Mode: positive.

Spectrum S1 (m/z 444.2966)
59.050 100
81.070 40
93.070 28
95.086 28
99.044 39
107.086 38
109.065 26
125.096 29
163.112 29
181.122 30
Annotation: C23H42NO7+; most likely C23H38O7 as [M+NH4]+. No structure assigned. Retention time: 259 s.
Annotated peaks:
  m/z 181.122 C11H17O2+
  m/z 163.112 C11H15O+
  m/z 109.065 C7H9O+
  m/z 107.086 C8H11+
  m/z 99.044 C5H7O2+
  m/z 95.086 C7H11+
  m/z 93.070 C7H9+
  m/z 81.070 C6H9+
  m/z 59.050 C3H7O+

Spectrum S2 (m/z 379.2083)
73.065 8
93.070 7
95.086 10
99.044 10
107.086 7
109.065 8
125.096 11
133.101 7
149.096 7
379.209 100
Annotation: Best ion formula, uncertain: C19H32NaO6+. This ion alone may not settle the call. Retention time: 199 s.
Annotated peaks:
  m/z 379.209 C19H32NaO6+ (precursor)
  m/z 149.096 C10H13O+
  m/z 109.065 C7H9O+
  m/z 107.086 C8H11+
  m/z 99.044 C5H7O2+
  m/z 95.086 C7H11+
  m/z 93.070 C7H9+
  m/z 73.065 C4H9O+

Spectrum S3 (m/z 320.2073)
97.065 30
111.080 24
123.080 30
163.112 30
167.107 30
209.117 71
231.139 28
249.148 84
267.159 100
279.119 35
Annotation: C15H30NO6+; most likely C15H26O6 as [M+NH4]+. No structure assigned. Retention time: 118 s.
Annotated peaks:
  m/z 267.159 C15H23O4+ (2 H2O + NH3 lost)
  m/z 249.148 C15H21O3+ (H9NO3 lost)
  m/z 231.139 C15H19O2+ (H11NO4 lost)
  m/z 209.117 C12H17O3+
  m/z 167.107 C10H15O2+
  m/z 163.112 C11H15O+
  m/z 111.080 C7H11O+
  m/z 97.065 C6H9O+

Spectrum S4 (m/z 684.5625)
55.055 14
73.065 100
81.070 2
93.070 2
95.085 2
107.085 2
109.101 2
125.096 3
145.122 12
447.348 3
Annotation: No confident match or formula. Retention time: 306 s.

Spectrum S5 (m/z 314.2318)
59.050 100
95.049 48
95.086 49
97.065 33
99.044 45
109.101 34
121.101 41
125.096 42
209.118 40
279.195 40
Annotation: C17H32NO4+; most likely C17H28O4 as [M+NH4]+. No structure assigned. Retention time: 210 s.
Annotated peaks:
  m/z 279.195 C17H27O3+ (H2O + NH3 lost)
  m/z 109.101 C8H13+
  m/z 99.044 C5H7O2+
  m/z 97.065 C6H9O+
  m/z 95.086 C7H11+
  m/z 95.049 C6H7O+
  m/z 59.050 C3H7O+

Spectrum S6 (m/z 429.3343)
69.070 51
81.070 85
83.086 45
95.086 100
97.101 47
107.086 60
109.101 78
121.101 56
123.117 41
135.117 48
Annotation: Formula C28H44O3, ion [M+H]+. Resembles Ergosterol peroxide (CC(C)C(C)C=CC(C)C1CCC2C1(C)CCC1C23C=CC2(CC(O)CCC12C)OO3) but not peak for peak; possibly an isomer. Retention time: 335 s.
Annotated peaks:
  m/z 135.117 C10H15+
  m/z 123.117 C9H15+
  m/z 109.101 C8H13+
  m/z 107.086 C8H11+
  m/z 97.101 C7H13+
  m/z 95.086 C7H11+
  m/z 83.086 C6H11+
  m/z 81.070 C6H9+
  m/z 69.070 C5H9+

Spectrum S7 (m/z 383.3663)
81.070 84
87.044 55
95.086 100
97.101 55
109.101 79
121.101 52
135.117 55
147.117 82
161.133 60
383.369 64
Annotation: Ion formula C28H47+; adduct and structure open. Class: Steroids and steroid derivatives. Retention time: 342 s.
Annotated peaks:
  m/z 383.369 C28H47+ (precursor)
  m/z 161.133 C12H17+
  m/z 147.117 C11H15+
  m/z 135.117 C10H15+
  m/z 109.101 C8H13+
  m/z 97.101 C7H13+
  m/z 95.086 C7H11+
  m/z 81.070 C6H9+
Chance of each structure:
  Campesterol, CC(C)C(C)CCC(C)C1CCC2C3CC=C4CC(O)CCC4(C)C3CCC12C as [M+H-H2O]+ 26%
  6alpha-hydroxycampestanol, CC(C)C(C)CCC(C)C1CCC2C3CC(O)C4CC(O)CCC4(C)C3CCC12C as [M+H-2H2O]+ 4%
  not listed 70%

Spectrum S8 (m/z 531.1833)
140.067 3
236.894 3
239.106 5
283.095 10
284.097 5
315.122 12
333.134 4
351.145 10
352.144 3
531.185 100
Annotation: C25H32NaO11+; most likely C25H32O11 as [M+Na]+. No structure assigned. This ion alone may not settle the call. Retention time: 115 s.
Annotated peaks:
  m/z 531.185 C25H32NaO11+ (precursor)
  m/z 351.145 C18H23O7+
  m/z 333.134 C18H21O6+

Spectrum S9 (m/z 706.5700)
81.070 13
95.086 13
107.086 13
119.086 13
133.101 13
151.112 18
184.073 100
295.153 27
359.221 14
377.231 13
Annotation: Lipid: PC O-31:0 (C39H80NO7P, [M+H]+). Retention time: 384 s.
Annotated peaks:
  m/z 184.073 C5H15NO4P+
  m/z 151.112 C10H15O+
  m/z 119.086 C9H11+
  m/z 107.086 C8H11+
  m/z 95.086 C7H11+
  m/z 81.070 C6H9+

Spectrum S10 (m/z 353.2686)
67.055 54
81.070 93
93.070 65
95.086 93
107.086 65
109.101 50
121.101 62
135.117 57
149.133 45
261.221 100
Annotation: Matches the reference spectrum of MG 18:3: C21H36O4, ion [M+H]+. Retention time: 302 s.
Annotated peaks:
  m/z 261.221 C18H29O+ (C3H8O3 lost)
  m/z 149.133 C11H17+
  m/z 135.117 C10H15+
  m/z 109.101 C8H13+
  m/z 107.086 C8H11+
  m/z 95.086 C7H11+
  m/z 93.070 C7H9+
  m/z 81.070 C6H9+
  m/z 67.055 C5H7+

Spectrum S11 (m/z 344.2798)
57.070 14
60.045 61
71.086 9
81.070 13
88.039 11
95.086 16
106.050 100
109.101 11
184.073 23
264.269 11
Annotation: Formula C19H37NO4, ion [M+H]+. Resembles Ser-C16:0 (CCCCCCCCCCCCCCCC(=O)NC(CO)C(=O)O) but not peak for peak; possibly an isomer. Chain, branch and double-bond positions are not determined. Retention time: 325 s.
Annotated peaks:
  m/z 109.101 C8H13+
  m/z 106.050 C3H8NO3+
  m/z 95.086 C7H11+
  m/z 88.039 C3H6NO2+
  m/z 81.070 C6H9+
  m/z 71.086 C5H11+
  m/z 60.045 C2H6NO+
  m/z 57.070 C4H9+

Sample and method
Sample origin: Homo sapiens
Acquired on: Q Exactive
Study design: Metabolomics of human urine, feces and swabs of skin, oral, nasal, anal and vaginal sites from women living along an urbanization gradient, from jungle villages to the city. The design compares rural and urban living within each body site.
Sample: extract: ethanol-water (9:1); material: arm skin; clinical group: healthy; method: C18 positive ESI, Q Exactive
Study: Amerindians UrbanizationGradient
